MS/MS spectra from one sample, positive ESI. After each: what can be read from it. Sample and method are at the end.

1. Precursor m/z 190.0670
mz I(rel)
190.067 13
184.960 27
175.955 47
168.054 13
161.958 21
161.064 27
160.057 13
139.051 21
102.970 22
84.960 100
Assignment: No annotation. Retention 1.9 min.

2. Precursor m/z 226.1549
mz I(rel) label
226.155 52 precursor
210.132 5
209.128 100 C11H17N2O2+ (loss of NH3)
181.133 6 C10H17N2O+ (loss of CH3NO)
163.096 8
125.071 18 C6H9N2O+
103.039 9
87.044 8 C4H7O2+
84.081 15 C5H10N+
70.065 12 C4H8N+
Assignment: The ion is C11H20N3O2+. Likely class: Carboxylic acids and derivatives. Confidence 0.95. Retention 0.4 min.

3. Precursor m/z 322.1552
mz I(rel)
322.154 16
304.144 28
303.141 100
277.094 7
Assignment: Unassigned. Retention 0.9 min.

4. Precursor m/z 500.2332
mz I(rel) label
262.128 100 C11H20NO6+
244.118 32 C11H18NO5+
216.123 22 C10H18NO4+
196.097 11 C10H14NO3+
143.070 9 C7H11O3+
130.086 12 C6H12NO2+
118.086 14 C5H12NO2+
97.028 20 C5H5O2+
85.028 19 C4H5O2+
72.081 9 C4H10N+
Assignment: The ion is C20H38NO13+. Confidence 0.97. Retention 0.4 min.

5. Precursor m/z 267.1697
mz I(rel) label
267.169 59 precursor
250.143 100 C14H20NO3+ (loss of NH3)
244.936 34
239.023 39
179.070 25 C10H11O3+ (loss of C4H12N2)
166.086 28 C9H12NO2+
137.060 56 C8H9O2+
113.964 34
74.060 56 C3H8NO+
72.081 87 C4H10N+
Assignment: C14H23N2O3+; most likely C14H22N2O3 as [M+H]+. No structure assigned. Likely class: Phenols. Confidence 0.96. Retention 1.0 min.
Ranked candidates for C14H22N2O3 [M+H]+: COc1cc(CCC(=O)NCCCCN)ccc1O 0.46 | COc1ccc(CCC(=O)NCCCCN)cc1O (in silico) 0.04 | other 0.50

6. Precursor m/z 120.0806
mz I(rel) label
120.081 100 precursor
117.044 1
108.039 3
104.058 1
103.054 32 C8H7+ (loss of NH3)
97.032 2
95.049 3
93.070 14 C7H9+ (loss of HCN)
91.054 6 C7H7+ (loss of CH3N)
56.965 2
Assignment: The ion is C8H10N+. Confidence 1.00. Retention 0.5 min.

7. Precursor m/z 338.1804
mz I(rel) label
320.170 59 C14H26NO7+ (loss of H2O)
302.159 100 C14H24NO6+ (loss of 2 H2O)
244.117 30 C11H18NO5+ (loss of C3H10O3)
201.100 23
196.097 26
173.129 25
120.081 27 C8H10N+
100.076 34 C5H10NO+
84.081 24 C5H10N+
72.081 36 C4H10N+
Assignment: Ion formula probably C14H28NO8+. Confidence 0.59. Retention 0.5 min.
Ranked candidates for C14H27NO8 [M+H]+: CC(C)N(CC(=O)OCC(O)C(O)C(O)C(O)C(=O)O)C(C)C 0.31 | CC1CC(O)C(O)C(O)C1NC1CC(O)(CO)C(O)C(O)C1O 0.04 | COC1OC(C)C(NC2C(O)C(O)C(O)C(CO)C2O)CC1O 0.03 | other 0.62

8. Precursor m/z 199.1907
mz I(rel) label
199.192 100 precursor
195.033 20
177.022 37
176.981 50
128.118 40 C6H14N3+ (loss of C4H9N)
125.002 36
114.102 65 C5H12N3+ (loss of C5H11N)
72.081 96 C4H10N+
69.070 24 C5H9+
60.056 31
Assignment: C10H23N4+; most likely C10H22N4 as [M+H]+. No structure assigned. Likely class: Organonitrogen compounds. Confidence 0.91. Retention 2.2 min.
Ranked candidates for C10H22N4 [M+H]+: 1-(4-aminobutyl)-2-(3-methylbut-2-enyl)guanidine, CC(C)=CCNC(=N)NCCCCN 0.53 | C=CC(C)(C)NC(=N)NCCCCN (in silico) 0.04 | other 0.43

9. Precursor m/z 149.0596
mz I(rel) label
122.019 28
107.049 50 C7H7O+ (loss of C2H2O)
103.054 100 C8H7+ (loss of CH2O2)
97.008 25
95.049 18 C6H7O+ (loss of C3H2O)
88.953 29
87.044 21
84.960 21
79.054 44 C6H7+ (loss of C3H2O2)
56.965 41
Assignment: The ion is C9H9O2+. Confidence 1.00. Retention 0.6 min.
Ranked candidates for C9H8O2 [M+H]+: 3-Isochromanone, O=C1Cc2ccccc2CO1 0.07 | Cinnamic acid, O=C(O)C=Cc1ccccc1 0.03 | other 0.90

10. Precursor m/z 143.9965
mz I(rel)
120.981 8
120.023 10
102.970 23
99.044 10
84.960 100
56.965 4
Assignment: No annotation. Retention 2.3 min.

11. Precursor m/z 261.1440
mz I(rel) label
242.138 5
214.144 9
148.060 17 C5H10NO4+
130.050 5 C5H8NO3+
86.096 100 C5H12N+
84.081 6 C5H10N+
72.081 5 C4H10N+
69.070 5 C5H9+
Assignment: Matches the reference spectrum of Leu-Glu. Formula C11H20N2O5, ion [M+H]+, structure CC(C)CC(N)C(=O)NC(CCC(=O)O)C(=O)O. Isomers are not excluded. Compound class: Carboxylic acids and derivatives. Retention 0.4 min.

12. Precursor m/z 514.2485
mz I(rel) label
276.143 100 C12H22NO6+
258.133 43 C12H20NO5+
248.149 10 C11H22NO5+
230.139 37 C11H20NO4+
210.112 11 C11H16NO3+
143.071 10 C7H11O3+
132.102 19 C6H14NO2+
97.028 22 C5H5O2+
86.096 19 C5H12N+
85.028 20 C4H5O2+
Assignment: Level 4: C21H40NO13+. Retention 0.5 min.

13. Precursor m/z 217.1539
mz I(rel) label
200.946 7
200.128 23 C10H18NO3+ (loss of NH3)
198.148 5
194.943 10
191.941 12
121.065 10 C8H9O+ (loss of C2H12N2O2)
97.076 8 C5H9N2+
84.960 18
72.081 100 C4H10N+
55.055 5 C4H7+
Assignment: C10H21N2O3+; most likely C10H20N2O3 as [M+H]+. No structure assigned. Likely class: Carboxylic acids and derivatives. Confidence 0.96. Retention 1.9 min.

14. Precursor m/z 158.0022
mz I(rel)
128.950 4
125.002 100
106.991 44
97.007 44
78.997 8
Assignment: No annotation. Retention 2.2 min.

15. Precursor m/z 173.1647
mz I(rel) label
173.165 41 precursor
156.138 45 C9H18NO+ (loss of NH3)
150.014 8
131.118 10 C6H15N2O+ (loss of C3H6)
128.107 8 C7H14NO+ (loss of C2H7N)
114.091 16 C6H12NO+ (loss of C3H9N)
100.076 13 C5H10NO+ (loss of C4H11N)
86.096 100 C5H12N+ (loss of C4H9NO)
84.081 12 C5H10N+ (loss of C4H11NO)
72.081 17 C4H10N+
Assignment: C9H21N2O+; most likely C9H20N2O as [M+H]+. No structure assigned. Likely class: Carboximidic acids and derivatives. Confidence 0.95. Retention 0.5 min.

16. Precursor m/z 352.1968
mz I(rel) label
334.185 35 C15H28NO7+ (loss of H2O)
288.180 13 C14H26NO5+ (loss of CH2O2 + H2O)
258.133 100 C12H20NO5+ (loss of C3H10O3)
212.128 22
210.112 8
143.058 10
132.102 8 C6H14NO2+
113.060 21 C6H9O2+
97.028 13 C5H5O2+
86.096 15 C5H12N+
Assignment: C15H30NO8+; most likely C15H29NO8 as [M+H]+. No structure assigned. Likely class: Carboxylic acids and derivatives. Confidence 0.90. Retention 0.5 min.

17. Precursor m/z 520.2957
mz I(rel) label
371.227 41 C16H35O9+
283.174 4
177.112 25 C8H17O4+
133.086 73
89.060 100 C4H9O2+
87.044 7 C4H7O2+
Assignment: C21H46NO13+; most likely C21H42O13 as [M+NH4]+. No structure assigned. Likely class: Organooxygen compounds. Confidence 0.93. Retention 2.5 min.
Ranked candidates for C21H42O13 [M+NH4]+: OCCOCCOCCOCCOCCOCCOCCOCCOC1OCC(O)C(O)C1O (in silico) 0.10 | OCCOCCOCCOCCOCCOCCOCCOCCOC1OC(CO)C(O)C1O (in silico) 0.05 | other 0.85

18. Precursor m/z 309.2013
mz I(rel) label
309.201 37 precursor
291.190 19 C13H27N2O5+ (loss of H2O)
274.164 27 C13H24NO5+ (loss of H2O + NH3)
256.154 17 C13H22NO4+ (loss of 2 H2O + NH3)
215.139 30 C10H19N2O3+ (loss of C3H10O3)
198.112 60 C10H16NO3+
116.071 18 C5H10NO2+
84.081 14 C5H10N+
72.081 100 C4H10N+
70.065 21 C4H8N+
Assignment: Ion formula probably C13H29N2O6+. Confidence 0.83. Retention 0.4 min.

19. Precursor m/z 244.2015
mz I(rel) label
244.202 83 precursor
227.175 5 C12H23N2O2+ (loss of NH3)
128.107 15 C7H14NO+
116.071 8 C5H10NO2+
114.091 38 C6H12NO+
100.076 100 C5H10NO+
86.096 7 C5H12N+
84.081 14 C5H10N+
72.081 9 C4H10N+
70.065 10 C4H8N+
Assignment: C12H26N3O2+; most likely C12H25N3O2 as [M+H]+. No structure assigned. Likely class: Carboxylic acids and derivatives. Confidence 0.96. Retention 0.4 min.
Ranked candidates for C12H25N3O2 [M+H]+: CCC(=O)NCCCCNCCCNC(C)=O (in silico) 0.17 | CCC(=O)NCCCNCCCCNC(C)=O (in silico) 0.04 | other 0.79

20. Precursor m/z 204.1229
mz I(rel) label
183.078 29
161.064 19
158.117 57 C8H16NO2+ (loss of CH2O2)
138.055 10 C7H8NO2+ (loss of C2H10O2)
126.055 61 C6H8NO2+ (loss of C3H10O2)
86.096 100 C5H12N+
84.960 11
84.044 33 C4H6NO+
60.045 14 C2H6NO+
56.965 11
Assignment: The ion is C9H18NO4+. Likely class: Carboxylic acids and derivatives. Confidence 1.00. Retention 2.5 min.

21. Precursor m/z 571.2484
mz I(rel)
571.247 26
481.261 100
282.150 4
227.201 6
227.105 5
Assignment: Unassigned. Retention 2.5 min.

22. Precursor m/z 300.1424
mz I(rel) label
300.144 13 precursor
282.133 98 C14H20NO5+ (loss of H2O)
264.123 8 C14H18NO4+ (loss of 2 H2O)
162.076 10 C6H12NO4+
150.091 12 C9H12NO+
133.086 7
121.065 100 C8H9O+
116.071 6 C5H10NO2+
89.060 13 C4H9O2+
70.065 6 C4H8N+
Assignment: C14H22NO6+; most likely C14H21NO6 as [M+H]+. No structure assigned. Confidence 0.97. Retention 0.4 min.
Ranked candidates for C14H21NO6 [M+H]+: Oc1ccc(CCNCC2(O)OCC(O)C(O)C2O)cc1 (in silico) 0.06 | OCC1OC(O)(CNCCc2ccc(O)cc2)C(O)C1O (in silico) 0.05 | other 0.89

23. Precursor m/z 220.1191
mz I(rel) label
220.119 100 precursor
202.108 3 C10H12N5+ (loss of H2O)
191.076 2
173.128 2
148.062 23 C6H6N5+ (loss of C4H8O)
136.062 3 C5H6N5+ (loss of C5H8O)
118.086 3
86.096 4
74.060 13 C3H8NO+
72.081 9 C4H10N+
Assignment: The ion is C10H14N5O+. Confidence 0.99. Retention 0.4 min.

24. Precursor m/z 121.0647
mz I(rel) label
121.065 100 precursor
105.045 2
104.057 2
103.054 35 C8H7+ (loss of H2O)
95.049 15 C6H7O+ (loss of C2H2)
94.073 2
93.070 43 C7H9+ (loss of CO)
91.054 29 C7H7+ (loss of CH2O)
77.039 2 C6H5+ (loss of C2H4O)
Assignment: The ion is C8H9O+. Confidence 1.00. Retention 0.4 min.

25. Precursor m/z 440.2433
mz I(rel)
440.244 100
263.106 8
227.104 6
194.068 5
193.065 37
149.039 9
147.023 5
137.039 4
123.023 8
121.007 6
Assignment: Unknown. Retention 2.5 min.

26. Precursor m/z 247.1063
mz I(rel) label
247.108 12 precursor
230.081 22 C13H12NO3+ (loss of NH3)
219.018 19
201.007 12
188.070 15 C11H10NO2+ (loss of C2H5NO)
174.091 21 C11H12NO+ (loss of C2H3NO2)
170.060 13 C11H8NO+ (loss of C2H7NO2)
156.081 100 C11H10N+ (loss of C2H5NO3)
144.080 11 C10H10N+
107.049 12 C7H7O+
Assignment: C13H15N2O3+; most likely C13H14N2O3 as [M+H]+. No structure assigned. Confidence 0.90. Retention 1.3 min.
Ranked candidates for C13H14N2O3 [M+H]+: O=C(O)C1Cc2c([nH]c3ccccc23)C(CO)N1 0.43 | 2-amino-5-(1H-indol-3-yl)-4-oxopentanoic acid, NC(CC(=O)Cc1c[nH]c2ccccc12)C(=O)O 0.04 | other 0.53

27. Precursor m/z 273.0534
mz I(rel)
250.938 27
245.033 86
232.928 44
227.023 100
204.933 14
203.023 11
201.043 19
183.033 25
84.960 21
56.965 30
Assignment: Not annotated. Retention 1.3 min.

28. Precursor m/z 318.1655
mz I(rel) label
201.123 15 C9H17N2O3+
185.165 12 C10H21N2O+
171.113 13 C8H15N2O2+
148.060 31 C5H10NO4+
143.118 68 C7H15N2O+
129.102 22 C6H13N2O+
116.071 12 C5H10NO2+
86.096 100 C5H12N+
84.081 19 C5H10N+
72.081 21 C4H10N+
Assignment: C13H24N3O6+; most likely C13H23N3O6 as [M+H]+. No structure assigned. Likely class: Polypeptides. Confidence 0.97. Retention 0.6 min.

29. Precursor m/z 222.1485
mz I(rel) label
222.148 100 precursor
199.996 34
198.968 30
176.981 34
166.086 26 C9H12NO2+ (loss of C4H8)
134.060 23 C8H8NO+ (loss of C5H12O)
122.096 55 C8H12N+
120.081 49 C8H10N+
89.060 26
73.029 44 C3H5O2+
Assignment: The ion is C13H20NO2+. Confidence 0.91. Retention 1.0 min.

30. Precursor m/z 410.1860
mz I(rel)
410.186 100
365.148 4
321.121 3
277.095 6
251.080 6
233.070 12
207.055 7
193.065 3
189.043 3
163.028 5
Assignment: Unknown. Retention 2.3 min.

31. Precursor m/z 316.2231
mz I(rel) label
210.134 21
199.143 26 C10H19N2O2+
192.124 15 C8H18NO4+
173.128 60 C8H17N2O2+
171.149 65 C9H19N2O+
150.077 22
116.070 100 C5H10NO2+
86.096 26 C5H12N+
72.081 91 C4H10N+
70.065 16 C4H8N+
Assignment: C15H30N3O4+; most likely C15H29N3O4 as [M+H]+. No structure assigned. Confidence 0.98. Retention 1.9 min.
Ranked candidates for C15H29N3O4 [M+H]+: CC(C)C(N)C(=O)NC(C(=O)NC(C(=O)O)C(C)C)C(C)C 0.30 | other 0.70

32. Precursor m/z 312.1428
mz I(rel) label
294.133 92 C15H20NO5+ (loss of H2O)
276.122 100 C15H18NO4+ (loss of 2 H2O)
248.128 86 C14H18NO3+ (loss of CH2O2 + H2O)
145.073 25
132.081 28 C9H10N+
130.065 16 C9H8N+
120.081 37 C8H10N+
91.054 15 C7H7+
89.060 15 C4H9O2+
74.097 24 C4H12N+
Assignment: C15H22NO6+; most likely C15H21NO6 as [M+H]+. No structure assigned. Confidence 0.97. Retention 0.7 min.
Ranked candidates for C15H21NO6 [M+H]+: CC1OC(O)(CNC(Cc2ccccc2)C(=O)O)C(O)C1O (in silico) 0.13 | other 0.87

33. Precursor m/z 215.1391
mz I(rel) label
215.139 29 precursor
206.070 6
189.043 5
153.102 12
116.071 80 C5H10NO2+ (loss of C5H9NO)
84.960 19
72.081 100 C4H10N+
70.065 18 C4H8N+
56.965 5
Assignment: Tentative: Valylproline (C10H18N2O3, [M+H]+), CC(C)C(N)C(=O)N1CCCC1C(=O)O, or a close isomer. Compound class: Organic acids and derivatives > Carboxylic acids and derivatives. Retention 0.4 min.

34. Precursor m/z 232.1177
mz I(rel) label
232.118 80 precursor
214.107 42 C10H16NO4+ (loss of H2O)
186.112 37 C9H16NO3+ (loss of CH2O2)
116.071 66 C5H10NO2+
101.079 52
100.076 89 C5H10NO+
88.076 42 C4H10NO+
86.096 100 C5H12N+
72.081 97 C4H10N+
70.065 34 C4H8N+
Assignment: The ion is C10H18NO5+. Confidence 1.00. Retention 0.3 min.

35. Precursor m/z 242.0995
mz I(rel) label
242.100 100 precursor
224.089 11 C9H15NNaO4+ (loss of H2O)
202.038 8
139.051 8
112.037 8 C3H7NNaO2+
91.064 8
90.063 9
89.060 28 C4H9O2+
84.081 8 C5H10N+
70.065 8 C4H8N+
Assignment: C9H17NNaO5+; most likely C9H17NO5 as [M+Na]+. No structure assigned. Confidence 0.97. Retention 0.5 min.
Ranked candidates for C9H17NO5 [M+Na]+: pantothenic acid, CC(C)(CO)C(O)C(=O)NCCC(=O)O 0.28 | other 0.72

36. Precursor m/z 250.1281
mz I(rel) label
250.128 14 precursor
232.118 100 C10H18NO5+ (loss of H2O)
216.123 7
214.107 30 C10H16NO4+ (loss of 2 H2O)
198.112 7
196.097 21 C10H14NO3+ (loss of 3 H2O)
186.112 18 C9H16NO3+ (loss of CH2O2 + H2O)
101.060 7 C5H9O2+
84.081 13 C5H10N+
72.081 22 C4H10N+
Assignment: C10H20NO6+; most likely C10H19NO6 as [M+H]+. No structure assigned. Confidence 0.91. Retention 0.4 min.
Ranked candidates for C10H19NO6 [M+H]+: CC(C)C(NCC1(O)OCC(O)C1O)C(=O)O (in silico) 0.12 | CC(C)C(NCC(=O)C(O)C(O)CO)C(=O)O 0.08 | other 0.80

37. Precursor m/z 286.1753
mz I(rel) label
268.921 9
263.904 18
262.946 23
258.936 9
244.936 76
234.951 13
143.118 41 C7H15N2O+
116.070 100 C5H10NO2+
86.096 15 C5H12N+
70.065 25 C4H8N+
Assignment: C13H24N3O4+; most likely C13H23N3O4 as [M+H]+. No structure assigned. Likely class: Carboxylic acids and derivatives. Confidence 0.93. Retention 1.6 min.
Ranked candidates for C13H23N3O4 [M+H]+: Gly-Leu-Pro, CC(C)CC(NC(=O)CN)C(=O)N1CCCC1C(=O)O 0.14 | CC(C)CC(N)C(=O)NCC(=O)N1CCCC1C(=O)O 0.11 | Gly-Ile-Pro, CCC(C)C(NC(=O)CN)C(=O)N1CCCC1C(=O)O 0.11 | Ile-Gly-Pro, CCC(C)C(N)C(=O)NCC(=O)N1CCCC1C(=O)O 0.07 | Val-Ala-Pro, CC(NC(=O)C(N)C(C)C)C(=O)N1CCCC1C(=O)O 0.06 | other 0.51

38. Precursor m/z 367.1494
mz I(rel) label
349.140 42
332.112 47 C17H18NO6+ (loss of H2O + NH3)
230.081 39 C13H12NO3+
229.097 90 C13H13N2O2+
202.086 27 C12H12NO2+
188.071 100 C11H10NO2+
156.080 41 C11H10N+
146.060 39 C9H8NO+
144.081 49 C10H10N+
130.065 29 C9H8N+
Assignment: Level 3: C17H22N2O7 | [M+H]+ | 1-beta-D-Glucopyranosyl-L-tryptophan or isomer | NC(Cc1cn(C2OC(CO)C(O)C(O)C2O)c2ccccc12)C(=O)O. Retention 0.7 min.

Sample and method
Organism or sample type: Homo sapiens
MS platform: Q Exactive
Study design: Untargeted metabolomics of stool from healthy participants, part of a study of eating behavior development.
Material: stool
Extract: ethanol-water (9:1)
Method: C18 RP-UHPLC, Q Exactive, positive mode
Clinical group: healthy
Project: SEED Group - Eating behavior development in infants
Keywords: Metabolomics
